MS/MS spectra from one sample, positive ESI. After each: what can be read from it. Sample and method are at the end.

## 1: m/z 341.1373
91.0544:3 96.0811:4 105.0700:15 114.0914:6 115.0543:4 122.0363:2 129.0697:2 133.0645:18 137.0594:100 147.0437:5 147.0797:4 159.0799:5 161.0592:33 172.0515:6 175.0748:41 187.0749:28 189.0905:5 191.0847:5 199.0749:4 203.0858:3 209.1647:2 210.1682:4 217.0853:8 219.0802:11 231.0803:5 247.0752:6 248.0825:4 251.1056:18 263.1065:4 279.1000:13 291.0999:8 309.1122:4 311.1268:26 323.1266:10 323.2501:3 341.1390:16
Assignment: The ion is C20H21O5+. Estimated probability 1.00. Energy setting: 27.5.
Peaks: 341.1390 C20H21O5+ (precursor); 323.1266 C20H19O4+ loss of H2O; 311.1268 C19H19O4+ loss of CH2O; 247.0752 C17H11O2+ loss of C3H10O3; 231.0803 C17H11O+; 219.0802 C16H11O+; 217.0853 C13H13O3+; 191.0847 C15H11+; 189.0905 C12H13O2+; 187.0749 C12H11O2+; 175.0748 C11H11O2+; 161.0592 C10H9O2+; 159.0799 C11H11O+; 147.0797 C10H11O+; 147.0437 C9H7O2+; 137.0594 C8H9O2+; 133.0645 C9H9O+; 105.0700 C8H9+

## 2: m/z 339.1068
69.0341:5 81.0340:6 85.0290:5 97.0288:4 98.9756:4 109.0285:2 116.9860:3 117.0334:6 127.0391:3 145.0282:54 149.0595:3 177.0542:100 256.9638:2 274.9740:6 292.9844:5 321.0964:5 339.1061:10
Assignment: The ion is C16H19O8+. Estimated probability 1.00. Energy setting: 27.5.
Peaks: 339.1061 C16H19O8+ (precursor); 321.0964 C16H17O7+ loss of H2O; 177.0542 C10H9O3+; 145.0282 C9H5O2+; 117.0334 C8H5O+; 97.0288 C5H5O2+; 85.0290 C4H5O2+; 81.0340 C5H5O+; 69.0341 C4H5O+

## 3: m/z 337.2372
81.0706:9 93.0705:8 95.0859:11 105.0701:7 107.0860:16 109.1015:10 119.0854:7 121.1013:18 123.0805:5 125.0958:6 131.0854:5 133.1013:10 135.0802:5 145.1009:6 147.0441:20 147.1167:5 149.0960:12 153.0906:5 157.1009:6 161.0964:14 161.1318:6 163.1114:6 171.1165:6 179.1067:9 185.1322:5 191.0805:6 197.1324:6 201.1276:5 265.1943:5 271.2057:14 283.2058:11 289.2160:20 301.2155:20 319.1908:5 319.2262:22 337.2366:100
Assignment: The ion is C20H33O4+. Estimated probability 1.00. Energy setting: 27.5.
Peaks: 337.2366 C20H33O4+ (precursor); 319.2262 C20H31O3+ loss of H2O; 301.2155 C20H29O2+ loss of 2 H2O; 289.2160 C19H29O2+ loss of CH4O2; 283.2058 C20H27O+ loss of 3 H2O; 271.2057 C19H27O+ loss of CH6O3; 265.1943 C20H25+ loss of H8O4; 185.1322 C14H17+; 179.1067 C11H15O2+; 171.1165 C13H15+; 163.1114 C11H15O+; 161.1318 C12H17+; 161.0964 C11H13O+; 157.1009 C12H13+; 153.0906 C9H13O2+; 149.0960 C10H13O+; 147.1167 C11H15+; 147.0441 C9H7O2+; 145.1009 C11H13+; 135.0802 C9H11O+; 133.1013 C10H13+; 131.0854 C10H11+; 125.0958 C8H13O+; 123.0805 C8H11O+; 121.1013 C9H13+; 119.0854 C9H11+; 109.1015 C8H13+; 107.0860 C8H11+; 105.0701 C8H9+; 95.0859 C7H11+; 93.0705 C7H9+; 81.0706 C6H9+

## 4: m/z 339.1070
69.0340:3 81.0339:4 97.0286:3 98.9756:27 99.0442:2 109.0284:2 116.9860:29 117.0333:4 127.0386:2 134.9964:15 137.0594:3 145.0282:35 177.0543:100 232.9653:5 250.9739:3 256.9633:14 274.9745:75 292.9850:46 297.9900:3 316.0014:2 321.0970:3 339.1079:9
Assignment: Unknown. Energy setting: 27.5.

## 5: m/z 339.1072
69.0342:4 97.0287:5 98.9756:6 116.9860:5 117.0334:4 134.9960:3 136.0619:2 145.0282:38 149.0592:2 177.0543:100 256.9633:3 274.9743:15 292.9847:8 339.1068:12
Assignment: The ion is C16H19O8+. Estimated probability 0.99. Energy setting: 27.5.
Peaks: 339.1068 C16H19O8+ (precursor); 177.0543 C10H9O3+; 145.0282 C9H5O2+; 97.0287 C5H5O2+

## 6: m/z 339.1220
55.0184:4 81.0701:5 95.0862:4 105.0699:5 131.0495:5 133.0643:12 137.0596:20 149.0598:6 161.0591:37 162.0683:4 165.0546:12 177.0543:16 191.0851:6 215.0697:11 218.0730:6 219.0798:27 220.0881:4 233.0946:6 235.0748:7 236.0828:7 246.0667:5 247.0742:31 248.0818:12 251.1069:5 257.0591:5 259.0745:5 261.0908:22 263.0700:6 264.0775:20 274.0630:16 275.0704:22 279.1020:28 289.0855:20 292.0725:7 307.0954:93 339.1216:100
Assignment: The ion is C20H19O5+. Estimated probability 1.00. Energy setting: 27.5.
Peaks: 339.1216 C20H19O5+ (precursor); 307.0954 C19H15O4+ loss of CH4O; 289.0855 C19H13O3+ loss of CH6O2; 279.1020 C18H15O3+ loss of C2H4O2; 275.0704 C18H11O3+ loss of C2H8O2; 274.0630 C18H10O3+•; 264.0775 C17H12O3+•; 263.0700 C17H11O3+ loss of C3H8O2; 261.0908 C18H13O2+ loss of C2H6O3; 259.0745 C18H11O2+ loss of C2H8O3; 251.1069 C17H15O2+ loss of C3H4O3; 235.0748 C16H11O2+; 219.0798 C16H11O+; 215.0697 C13H11O3+; 191.0851 C15H11+; 177.0543 C10H9O3+; 165.0546 C9H9O3+; 161.0591 C10H9O2+; 149.0598 C9H9O2+; 137.0596 C8H9O2+; 133.0643 C9H9O+; 131.0495 C9H7O+; 105.0699 C8H9+; 81.0701 C6H9+; 55.0184 C3H3O+

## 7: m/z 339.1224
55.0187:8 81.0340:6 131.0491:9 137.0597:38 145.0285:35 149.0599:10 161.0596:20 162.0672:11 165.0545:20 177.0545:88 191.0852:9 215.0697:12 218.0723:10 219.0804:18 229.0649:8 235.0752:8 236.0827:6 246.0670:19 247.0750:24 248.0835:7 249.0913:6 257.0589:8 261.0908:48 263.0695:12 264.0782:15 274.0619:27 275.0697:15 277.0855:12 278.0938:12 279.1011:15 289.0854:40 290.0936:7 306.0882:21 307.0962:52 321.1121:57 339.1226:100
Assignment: The ion is C20H19O5+. Estimated probability 1.00. Energy setting: 27.5.
Peaks: 339.1226 C20H19O5+ (precursor); 321.1121 C20H17O4+ loss of H2O; 307.0962 C19H15O4+ loss of CH4O; 306.0882 C19H14O4+•; 289.0854 C19H13O3+ loss of CH6O2; 279.1011 C18H15O3+ loss of C2H4O2; 278.0938 C18H14O3+•; 277.0855 C18H13O3+ loss of C2H6O2; 275.0697 C18H11O3+ loss of C2H8O2; 274.0619 C18H10O3+•; 264.0782 C17H12O3+•; 263.0695 C17H11O3+ loss of C3H8O2; 261.0908 C18H13O2+ loss of C2H6O3; 249.0913 C17H13O2+ loss of C3H6O3; 247.0750 C17H11O2+ loss of C3H8O3; 246.0670 C17H10O2+•; 235.0752 C16H11O2+; 229.0649 C17H9O+; 219.0804 C16H11O+; 218.0723 C16H10O+•; 215.0697 C13H11O3+; 191.0852 C15H11+; 177.0545 C10H9O3+; 165.0545 C9H9O3+; 162.0672 C10H10O2+•; 161.0596 C10H9O2+; 149.0599 C9H9O2+; 145.0285 C9H5O2+; 137.0597 C8H9O2+; 131.0491 C9H7O+; 81.0340 C5H5O+; 55.0187 C3H3O+

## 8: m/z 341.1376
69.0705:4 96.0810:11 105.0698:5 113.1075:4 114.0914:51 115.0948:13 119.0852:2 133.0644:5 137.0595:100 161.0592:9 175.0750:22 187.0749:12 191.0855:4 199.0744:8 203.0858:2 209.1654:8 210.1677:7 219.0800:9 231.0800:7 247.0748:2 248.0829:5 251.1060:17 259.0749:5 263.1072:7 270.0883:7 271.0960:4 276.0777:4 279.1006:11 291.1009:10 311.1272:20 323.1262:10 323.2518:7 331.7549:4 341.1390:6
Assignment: The ion is C20H21O5+. Estimated probability 1.00. Energy setting: 27.5.
Peaks: 341.1390 C20H21O5+ (precursor); 311.1272 C19H19O4+ loss of CH2O; 291.1009 C19H15O3+ loss of CH6O2; 279.1006 C18H15O3+ loss of C2H6O2; 263.1072 C18H15O2+ loss of C2H6O3; 259.0749 C18H11O2+ loss of C2H10O3; 251.1060 C17H15O2+ loss of C3H6O3; 231.0800 C17H11O+; 219.0800 C16H11O+; 187.0749 C12H11O2+; 175.0750 C11H11O2+; 161.0592 C10H9O2+; 137.0595 C8H9O2+; 133.0644 C9H9O+; 105.0698 C8H9+; 69.0705 C5H9+
Chance of each structure for C20H22O6 [M+H-H2O]+: Dehydrodiconiferyl alcohol, COc1cc(C2Oc3c(OC)cc(C=CCO)cc3C2CO)ccc1O: 0.06; pinoresinol, COc1cc(C2OCC3C(c4ccc(O)c(OC)c4)OCC23)ccc1O: 0.06; none of these: 0.88

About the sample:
Study organism: Oryza sativa
Instrument: Q Exactive
Dataset: Reference metabolome of Oryza sativa, several tissues, redundant spectra removed
